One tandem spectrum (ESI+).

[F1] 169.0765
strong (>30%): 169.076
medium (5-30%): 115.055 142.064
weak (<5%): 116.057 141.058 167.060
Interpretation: Main product ions: 142.064 C10H8N+, 115.055 C9H7+. [M+H]+ of Norharman (C11H8N2); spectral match. c1ccc2[nH]c3cnccc3c2c1 The spectrum does not separate it from Carboline (c1ccc2c(c1)[nH]c1ncccc12). Compound class: Indoles and derivatives. Elutes at 202 s.

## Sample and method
Species named by the depositors: Homo sapiens
Acquired on: maXis
Material: child mattress dust
Health: no asthma
Study: Mattress Dust
Keywords: asthma
